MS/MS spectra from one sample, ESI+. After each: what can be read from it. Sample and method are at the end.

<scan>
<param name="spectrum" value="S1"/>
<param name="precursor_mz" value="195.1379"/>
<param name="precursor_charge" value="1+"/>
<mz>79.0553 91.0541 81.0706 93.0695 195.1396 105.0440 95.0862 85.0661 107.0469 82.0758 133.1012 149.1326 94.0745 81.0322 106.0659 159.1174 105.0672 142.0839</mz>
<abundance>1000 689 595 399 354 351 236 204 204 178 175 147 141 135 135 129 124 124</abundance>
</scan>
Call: Ion formula C12H19O2+; adduct and structure open. RT = 186 s.
Assigned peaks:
- m/z 195.1396 C12H19O2+ precursor
- m/z 159.1174 C12H15+ (2 H2O lost)
- m/z 149.1326 C11H17+ (CH2O2 lost)
- m/z 133.1012 C10H13+ (C2H6O2 lost)
- m/z 95.0862 C7H11+
- m/z 93.0695 C7H9+
- m/z 91.0541 C7H7+
- m/z 85.0661 C5H9O+
- m/z 81.0706 C6H9+
- m/z 81.0322 C5H5O+
- m/z 79.0553 C6H7+

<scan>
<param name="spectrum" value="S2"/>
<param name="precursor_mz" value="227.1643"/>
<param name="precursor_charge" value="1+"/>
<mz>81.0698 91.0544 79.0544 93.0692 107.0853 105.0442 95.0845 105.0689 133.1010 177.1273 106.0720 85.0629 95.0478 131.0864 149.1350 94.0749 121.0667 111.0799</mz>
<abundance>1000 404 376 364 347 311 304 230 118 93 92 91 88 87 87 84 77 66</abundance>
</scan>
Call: Ion formula C13H23O3+; adduct and structure open. RT = 187 s.
Assigned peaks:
- m/z 177.1273 C12H17O+ (CH6O2 lost)
- m/z 133.1010 C10H13+ (C3H10O3 lost)
- m/z 131.0864 C10H11+ (C3H12O3 lost)
- m/z 111.0799 C7H11O+
- m/z 107.0853 C8H11+
- m/z 105.0689 C8H9+
- m/z 95.0845 C7H11+
- m/z 95.0478 C6H7O+
- m/z 93.0692 C7H9+
- m/z 91.0544 C7H7+
- m/z 81.0698 C6H9+
- m/z 79.0544 C6H7+

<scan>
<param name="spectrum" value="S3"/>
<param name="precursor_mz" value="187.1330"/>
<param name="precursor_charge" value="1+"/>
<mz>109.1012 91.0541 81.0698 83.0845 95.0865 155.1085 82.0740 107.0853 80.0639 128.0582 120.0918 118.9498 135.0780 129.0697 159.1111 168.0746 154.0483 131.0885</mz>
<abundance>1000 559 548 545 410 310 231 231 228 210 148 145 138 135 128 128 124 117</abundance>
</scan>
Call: Ion formula C10H19O3+; adduct and structure open. RT = 188 s.
Assigned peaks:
- m/z 109.1012 C8H13+ (C2H6O3 lost)
- m/z 107.0853 C8H11+ (C2H8O3 lost)
- m/z 95.0865 C7H11+ (C3H8O3 lost)
- m/z 91.0541 C7H7+ (C3H12O3 lost)
- m/z 83.0845 C6H11+
- m/z 81.0698 C6H9+

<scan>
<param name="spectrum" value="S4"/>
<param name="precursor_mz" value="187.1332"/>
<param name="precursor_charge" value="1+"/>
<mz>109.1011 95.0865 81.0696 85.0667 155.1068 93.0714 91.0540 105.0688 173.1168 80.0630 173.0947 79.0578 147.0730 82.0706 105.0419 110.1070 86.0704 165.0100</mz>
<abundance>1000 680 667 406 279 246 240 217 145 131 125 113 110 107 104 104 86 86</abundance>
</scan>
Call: Ion formula C10H19O3+; adduct and structure open. RT = 189 s.
Assigned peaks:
- m/z 173.1168 C9H17O3+ (CH2 lost)
- m/z 155.1068 C9H15O2+ (CH4O lost)
- m/z 109.1011 C8H13+ (C2H6O3 lost)
- m/z 105.0688 C8H9+ (C2H10O3 lost)
- m/z 95.0865 C7H11+ (C3H8O3 lost)
- m/z 93.0714 C7H9+ (C3H10O3 lost)
- m/z 91.0540 C7H7+ (C3H12O3 lost)
- m/z 81.0696 C6H9+

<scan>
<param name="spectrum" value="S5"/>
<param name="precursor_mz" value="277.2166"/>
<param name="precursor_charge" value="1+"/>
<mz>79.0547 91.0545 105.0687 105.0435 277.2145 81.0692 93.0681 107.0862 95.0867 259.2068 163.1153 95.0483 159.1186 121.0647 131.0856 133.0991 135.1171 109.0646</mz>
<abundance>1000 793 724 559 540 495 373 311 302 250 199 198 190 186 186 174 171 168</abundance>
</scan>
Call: Ion formula C18H29O2+; adduct and structure open. RT = 190 s.
Assigned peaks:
- m/z 277.2145 C18H29O2+ precursor
- m/z 259.2068 C18H27O+ (H2O lost)
- m/z 159.1186 C12H15+
- m/z 135.1171 C10H15+
- m/z 131.0856 C10H11+
- m/z 121.0647 C8H9O+
- m/z 109.0646 C7H9O+
- m/z 107.0862 C8H11+
- m/z 105.0687 C8H9+
- m/z 95.0867 C7H11+
- m/z 95.0483 C6H7O+
- m/z 91.0545 C7H7+
- m/z 81.0692 C6H9+
- m/z 79.0547 C6H7+

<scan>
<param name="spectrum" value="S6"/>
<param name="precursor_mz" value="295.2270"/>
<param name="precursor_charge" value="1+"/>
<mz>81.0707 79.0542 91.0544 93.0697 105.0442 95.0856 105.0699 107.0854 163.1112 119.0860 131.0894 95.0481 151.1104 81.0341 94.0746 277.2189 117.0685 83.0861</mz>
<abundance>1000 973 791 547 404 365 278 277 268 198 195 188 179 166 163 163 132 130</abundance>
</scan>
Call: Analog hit: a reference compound | C=CCCCCCCCCCC=CC(O)CC(O)CO | [M+H-H2O]+ | delta +27.9949 | +CO. That gives C18H31O3+. The link is tentative. RT = 190 s.
Assigned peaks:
- m/z 163.1112 C11H15O+
- m/z 151.1104 C10H15O+
- m/z 119.0860 C9H11+
- m/z 107.0854 C8H11+
- m/z 105.0699 C8H9+
- m/z 95.0856 C7H11+
- m/z 95.0481 C6H7O+
- m/z 93.0697 C7H9+
- m/z 91.0544 C7H7+
- m/z 83.0861 C6H11+
- m/z 81.0707 C6H9+
- m/z 79.0542 C6H7+

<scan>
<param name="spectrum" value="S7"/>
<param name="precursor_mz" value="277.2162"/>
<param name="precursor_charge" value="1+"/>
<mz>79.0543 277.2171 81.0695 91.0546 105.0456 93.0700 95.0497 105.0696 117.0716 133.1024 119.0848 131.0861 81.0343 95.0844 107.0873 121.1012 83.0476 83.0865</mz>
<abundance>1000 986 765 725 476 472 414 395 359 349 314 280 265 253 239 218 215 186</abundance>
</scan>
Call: Ion formula C18H29O2+; adduct and structure open. RT = 190 s.
Assigned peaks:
- m/z 277.2171 C18H29O2+ precursor
- m/z 133.1024 C10H13+
- m/z 131.0861 C10H11+
- m/z 121.1012 C9H13+
- m/z 119.0848 C9H11+
- m/z 117.0716 C9H9+
- m/z 107.0873 C8H11+
- m/z 105.0696 C8H9+
- m/z 95.0844 C7H11+
- m/z 95.0497 C6H7O+
- m/z 93.0700 C7H9+
- m/z 91.0546 C7H7+
- m/z 83.0865 C6H11+
- m/z 83.0476 C5H7O+
- m/z 81.0695 C6H9+
- m/z 81.0343 C5H5O+
- m/z 79.0543 C6H7+

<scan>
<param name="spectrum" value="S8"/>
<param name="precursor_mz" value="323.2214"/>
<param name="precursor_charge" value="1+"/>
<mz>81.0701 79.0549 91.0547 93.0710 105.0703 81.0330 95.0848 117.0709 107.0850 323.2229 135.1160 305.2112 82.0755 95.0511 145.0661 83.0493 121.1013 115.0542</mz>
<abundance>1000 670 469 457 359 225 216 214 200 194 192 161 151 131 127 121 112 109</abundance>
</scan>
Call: Ion formula C19H31O4+; adduct and structure open. RT = 191 s.
Assigned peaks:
- m/z 323.2229 C19H31O4+ precursor
- m/z 305.2112 C19H29O3+ (H2O lost)
- m/z 145.0661 C10H9O+
- m/z 135.1160 C10H15+
- m/z 121.1013 C9H13+
- m/z 117.0709 C9H9+
- m/z 115.0542 C9H7+
- m/z 107.0850 C8H11+
- m/z 105.0703 C8H9+
- m/z 95.0848 C7H11+
- m/z 93.0710 C7H9+
- m/z 91.0547 C7H7+
- m/z 83.0493 C5H7O+
- m/z 81.0701 C6H9+
- m/z 81.0330 C5H5O+
- m/z 79.0549 C6H7+

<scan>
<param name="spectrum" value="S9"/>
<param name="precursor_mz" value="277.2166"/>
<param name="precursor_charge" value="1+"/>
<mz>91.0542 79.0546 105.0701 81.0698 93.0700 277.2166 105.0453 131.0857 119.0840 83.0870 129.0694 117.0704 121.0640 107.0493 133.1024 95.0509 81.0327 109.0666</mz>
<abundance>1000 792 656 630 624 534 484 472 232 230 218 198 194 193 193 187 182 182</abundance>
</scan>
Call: Ion formula C18H29O2+; adduct and structure open. RT = 191 s.
Assigned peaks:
- m/z 277.2166 C18H29O2+ precursor
- m/z 133.1024 C10H13+
- m/z 131.0857 C10H11+
- m/z 129.0694 C10H9+
- m/z 121.0640 C8H9O+
- m/z 119.0840 C9H11+
- m/z 117.0704 C9H9+
- m/z 107.0493 C7H7O+
- m/z 105.0701 C8H9+
- m/z 93.0700 C7H9+
- m/z 91.0542 C7H7+
- m/z 83.0870 C6H11+
- m/z 81.0698 C6H9+
- m/z 81.0327 C5H5O+
- m/z 79.0546 C6H7+

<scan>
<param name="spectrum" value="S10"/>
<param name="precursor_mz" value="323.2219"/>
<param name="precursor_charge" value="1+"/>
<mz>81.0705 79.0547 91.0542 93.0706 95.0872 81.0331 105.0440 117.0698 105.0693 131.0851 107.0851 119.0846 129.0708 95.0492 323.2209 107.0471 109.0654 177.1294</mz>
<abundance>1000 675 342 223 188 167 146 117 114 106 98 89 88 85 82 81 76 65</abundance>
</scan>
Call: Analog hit: 15(S)-15-methyl Prostaglandin E1 | CCCCCC(C)(O)C=CC1C(O)CC(=O)C1CCCCCCC(=O)O | [M+H-H2O]+ | delta -28.0313 | -C2H4. Ion formula C19H31O4+. Treat the relationship as a lead only. RT = 192 s.
Assigned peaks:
- m/z 323.2209 C19H31O4+ precursor
- m/z 131.0851 C10H11+
- m/z 129.0708 C10H9+
- m/z 119.0846 C9H11+
- m/z 117.0698 C9H9+
- m/z 109.0654 C7H9O+
- m/z 107.0851 C8H11+
- m/z 105.0693 C8H9+
- m/z 95.0872 C7H11+
- m/z 95.0492 C6H7O+
- m/z 93.0706 C7H9+
- m/z 91.0542 C7H7+
- m/z 81.0705 C6H9+
- m/z 81.0331 C5H5O+
- m/z 79.0547 C6H7+

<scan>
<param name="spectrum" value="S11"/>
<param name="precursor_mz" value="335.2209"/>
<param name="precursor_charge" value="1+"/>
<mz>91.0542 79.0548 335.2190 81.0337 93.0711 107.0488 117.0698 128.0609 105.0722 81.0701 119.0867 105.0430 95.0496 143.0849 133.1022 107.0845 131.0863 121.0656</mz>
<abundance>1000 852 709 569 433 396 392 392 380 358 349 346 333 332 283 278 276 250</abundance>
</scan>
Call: The ion is best explained as C20H31O4+. RT = 192 s.
Assigned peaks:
- m/z 335.2190 C20H31O4+ precursor
- m/z 143.0849 C11H11+
- m/z 133.1022 C10H13+
- m/z 131.0863 C10H11+
- m/z 121.0656 C8H9O+
- m/z 119.0867 C9H11+
- m/z 117.0698 C9H9+
- m/z 107.0845 C8H11+
- m/z 107.0488 C7H7O+
- m/z 95.0496 C6H7O+
- m/z 93.0711 C7H9+
- m/z 91.0542 C7H7+
- m/z 81.0701 C6H9+
- m/z 81.0337 C5H5O+
- m/z 79.0548 C6H7+

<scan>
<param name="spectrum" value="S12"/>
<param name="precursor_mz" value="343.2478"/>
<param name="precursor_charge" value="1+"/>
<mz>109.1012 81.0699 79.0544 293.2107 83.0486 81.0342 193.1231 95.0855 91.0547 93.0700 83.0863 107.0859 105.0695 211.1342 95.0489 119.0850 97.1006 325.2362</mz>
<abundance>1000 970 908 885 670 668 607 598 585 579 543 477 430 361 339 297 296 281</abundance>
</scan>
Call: C19H35O5+; most likely C19H34O5 as [M+H]+. No structure assigned. RT = 194 s.
Assigned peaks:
- m/z 325.2362 C19H33O4+ (H2O lost)
- m/z 293.2107 C18H29O3+ (CH6O2 lost)
- m/z 211.1342 C12H19O3+
- m/z 119.0850 C9H11+
- m/z 109.1012 C8H13+
- m/z 107.0859 C8H11+
- m/z 105.0695 C8H9+
- m/z 97.1006 C7H13+
- m/z 95.0855 C7H11+
- m/z 95.0489 C6H7O+
- m/z 93.0700 C7H9+
- m/z 91.0547 C7H7+
- m/z 83.0863 C6H11+
- m/z 83.0486 C5H7O+
- m/z 81.0699 C6H9+
- m/z 81.0342 C5H5O+
- m/z 79.0544 C6H7+

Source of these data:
Species: Mus musculus
Mass spectrometer: maXis
Health: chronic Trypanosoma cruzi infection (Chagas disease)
Material: heart tissue
Study: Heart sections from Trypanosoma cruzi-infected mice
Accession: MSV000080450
